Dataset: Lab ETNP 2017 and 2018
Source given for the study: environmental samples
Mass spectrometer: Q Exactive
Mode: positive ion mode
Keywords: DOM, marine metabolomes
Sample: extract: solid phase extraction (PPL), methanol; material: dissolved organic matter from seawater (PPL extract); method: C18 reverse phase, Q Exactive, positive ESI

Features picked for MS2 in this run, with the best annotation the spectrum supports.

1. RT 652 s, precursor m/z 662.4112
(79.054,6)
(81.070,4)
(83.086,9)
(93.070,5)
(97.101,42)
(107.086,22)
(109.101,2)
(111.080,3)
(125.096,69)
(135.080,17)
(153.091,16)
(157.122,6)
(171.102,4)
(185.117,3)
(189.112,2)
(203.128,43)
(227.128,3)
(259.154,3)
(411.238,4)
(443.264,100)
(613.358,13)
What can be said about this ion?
Peaks explained: 443.264 C23H39O8+, 125.096 C8H13O+. Likely formula C33H56O12 ([M+NH4]+, ion C33H60NO12+).
Chance of each structure for C33H56O12 [M+NH4]+: COC(=O)CCCCCCCC(=O)OCC(COC(=O)CCCCCCCC(=O)OC)OC(=O)CCCCCCCC(=O)OC (in silico) 0.17; something else 0.83

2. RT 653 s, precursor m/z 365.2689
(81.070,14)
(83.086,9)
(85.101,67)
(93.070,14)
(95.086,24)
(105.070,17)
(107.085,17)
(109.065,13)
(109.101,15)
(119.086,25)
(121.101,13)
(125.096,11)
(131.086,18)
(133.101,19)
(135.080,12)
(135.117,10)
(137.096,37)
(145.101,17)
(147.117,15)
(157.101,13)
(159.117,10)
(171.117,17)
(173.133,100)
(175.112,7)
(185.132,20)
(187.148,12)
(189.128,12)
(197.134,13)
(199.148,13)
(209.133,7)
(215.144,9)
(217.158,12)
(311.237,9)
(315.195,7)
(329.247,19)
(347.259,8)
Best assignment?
Assigned ions: 173.133 C13H17+, 85.101 C6H13+. Ion formula C22H37O4+; adduct and structure open.

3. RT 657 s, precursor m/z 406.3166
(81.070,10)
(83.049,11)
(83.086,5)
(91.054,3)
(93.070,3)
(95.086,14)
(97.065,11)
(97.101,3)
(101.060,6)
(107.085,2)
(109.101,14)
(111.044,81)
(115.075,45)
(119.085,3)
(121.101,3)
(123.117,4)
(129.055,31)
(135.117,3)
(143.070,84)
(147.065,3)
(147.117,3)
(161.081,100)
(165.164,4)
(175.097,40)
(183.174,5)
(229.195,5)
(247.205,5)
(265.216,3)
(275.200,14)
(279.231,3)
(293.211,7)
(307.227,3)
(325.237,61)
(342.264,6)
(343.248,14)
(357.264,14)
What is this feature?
Likely formula C21H40O6 ([M+NH4]+, ion C21H44NO6+).

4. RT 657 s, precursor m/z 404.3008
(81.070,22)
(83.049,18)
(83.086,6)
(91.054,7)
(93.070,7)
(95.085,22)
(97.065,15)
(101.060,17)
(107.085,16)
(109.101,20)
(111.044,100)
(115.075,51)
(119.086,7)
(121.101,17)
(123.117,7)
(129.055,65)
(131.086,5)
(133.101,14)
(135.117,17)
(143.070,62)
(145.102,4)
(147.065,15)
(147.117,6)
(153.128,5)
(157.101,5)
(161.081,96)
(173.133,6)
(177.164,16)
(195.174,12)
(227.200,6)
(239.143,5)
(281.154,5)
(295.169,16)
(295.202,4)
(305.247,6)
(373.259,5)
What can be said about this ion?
Likely formula C21H38O6 ([M+NH4]+, ion C21H42NO6+).

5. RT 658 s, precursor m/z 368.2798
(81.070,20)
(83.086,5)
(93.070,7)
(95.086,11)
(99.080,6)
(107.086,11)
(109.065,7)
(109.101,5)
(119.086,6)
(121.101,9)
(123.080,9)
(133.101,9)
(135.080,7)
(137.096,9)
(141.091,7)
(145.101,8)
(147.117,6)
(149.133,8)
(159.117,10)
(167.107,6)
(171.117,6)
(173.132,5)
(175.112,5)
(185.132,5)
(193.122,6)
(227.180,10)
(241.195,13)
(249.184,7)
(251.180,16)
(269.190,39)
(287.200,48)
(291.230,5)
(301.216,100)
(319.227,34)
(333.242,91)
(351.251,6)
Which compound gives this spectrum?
Assigned ions: 333.242 C21H33O3+, 319.227 C20H31O3+, 301.216 C20H29O2+, 287.200 C19H27O2+, 269.190 C19H25O+, 81.070 C6H9+. Likely formula C21H34O4 ([M+NH4]+, ion C21H38NO4+).

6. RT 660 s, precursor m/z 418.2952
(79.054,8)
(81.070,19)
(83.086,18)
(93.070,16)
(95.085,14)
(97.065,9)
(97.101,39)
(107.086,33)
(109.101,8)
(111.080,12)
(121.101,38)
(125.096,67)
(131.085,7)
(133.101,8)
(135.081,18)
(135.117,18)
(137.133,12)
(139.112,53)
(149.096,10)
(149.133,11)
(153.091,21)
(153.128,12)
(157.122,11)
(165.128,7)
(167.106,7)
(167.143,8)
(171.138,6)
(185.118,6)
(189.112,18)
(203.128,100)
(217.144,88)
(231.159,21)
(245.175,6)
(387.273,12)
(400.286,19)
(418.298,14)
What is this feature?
Main product ions: 217.144 C11H21O4+, 203.128 C10H19O4+, 139.112 C9H15O+, 125.096 C8H13O+, 121.101 C9H13+, 97.101 C7H13+. Ion formula C25H40NO4+; adduct and structure open.

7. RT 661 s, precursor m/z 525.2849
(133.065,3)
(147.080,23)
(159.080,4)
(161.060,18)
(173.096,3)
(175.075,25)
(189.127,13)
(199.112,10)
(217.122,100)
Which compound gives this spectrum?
Main product ions: 217.122 C14H17O2+, 175.075 C11H11O2+. Precursor ion composition C31H41O7+; no structure assigned.

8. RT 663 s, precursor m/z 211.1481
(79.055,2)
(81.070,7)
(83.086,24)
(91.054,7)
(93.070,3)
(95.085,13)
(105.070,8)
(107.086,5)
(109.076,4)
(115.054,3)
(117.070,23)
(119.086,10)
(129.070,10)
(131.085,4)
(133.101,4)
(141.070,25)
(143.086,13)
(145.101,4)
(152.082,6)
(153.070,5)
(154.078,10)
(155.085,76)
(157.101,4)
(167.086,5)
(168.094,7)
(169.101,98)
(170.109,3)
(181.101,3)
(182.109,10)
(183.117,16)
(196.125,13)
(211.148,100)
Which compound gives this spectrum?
Fragment formulas: 169.101 C13H13+, 155.085 C12H11+, 141.070 C11H9+. Ion formula C16H19+; adduct and structure open.

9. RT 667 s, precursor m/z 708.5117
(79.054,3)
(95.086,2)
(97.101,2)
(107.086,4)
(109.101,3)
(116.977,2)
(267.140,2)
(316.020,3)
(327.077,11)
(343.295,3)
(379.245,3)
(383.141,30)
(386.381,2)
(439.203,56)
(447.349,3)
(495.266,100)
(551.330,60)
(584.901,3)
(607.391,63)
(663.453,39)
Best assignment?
No annotation.

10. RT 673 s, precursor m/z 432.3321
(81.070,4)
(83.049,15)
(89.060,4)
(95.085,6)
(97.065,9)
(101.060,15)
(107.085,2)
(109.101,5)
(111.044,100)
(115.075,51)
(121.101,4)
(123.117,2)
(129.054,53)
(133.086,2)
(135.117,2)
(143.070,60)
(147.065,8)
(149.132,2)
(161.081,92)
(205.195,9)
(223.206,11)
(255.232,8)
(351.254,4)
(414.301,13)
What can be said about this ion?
Likely formula C23H42O6 ([M+NH4]+, ion C23H46NO6+).

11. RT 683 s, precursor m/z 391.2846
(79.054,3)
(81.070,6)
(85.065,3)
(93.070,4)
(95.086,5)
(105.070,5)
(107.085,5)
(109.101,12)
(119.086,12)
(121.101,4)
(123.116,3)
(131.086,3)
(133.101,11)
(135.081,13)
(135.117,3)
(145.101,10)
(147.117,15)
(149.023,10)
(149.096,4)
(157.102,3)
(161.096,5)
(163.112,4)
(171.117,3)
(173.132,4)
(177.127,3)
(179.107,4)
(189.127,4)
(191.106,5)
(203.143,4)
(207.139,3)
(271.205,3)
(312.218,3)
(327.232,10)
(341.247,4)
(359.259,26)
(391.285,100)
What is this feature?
Ion formula C24H39O4+; adduct and structure open.

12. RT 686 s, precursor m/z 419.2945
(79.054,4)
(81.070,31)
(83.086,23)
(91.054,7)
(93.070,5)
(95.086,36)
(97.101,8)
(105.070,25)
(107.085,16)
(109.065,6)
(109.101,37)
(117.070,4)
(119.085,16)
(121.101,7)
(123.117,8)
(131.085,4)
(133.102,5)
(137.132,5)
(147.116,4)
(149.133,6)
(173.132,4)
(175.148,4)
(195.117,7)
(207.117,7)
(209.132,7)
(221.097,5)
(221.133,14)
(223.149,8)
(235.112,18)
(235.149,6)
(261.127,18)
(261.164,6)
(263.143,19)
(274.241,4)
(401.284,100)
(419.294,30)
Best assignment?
Ion formula C29H39O2+; adduct and structure open.
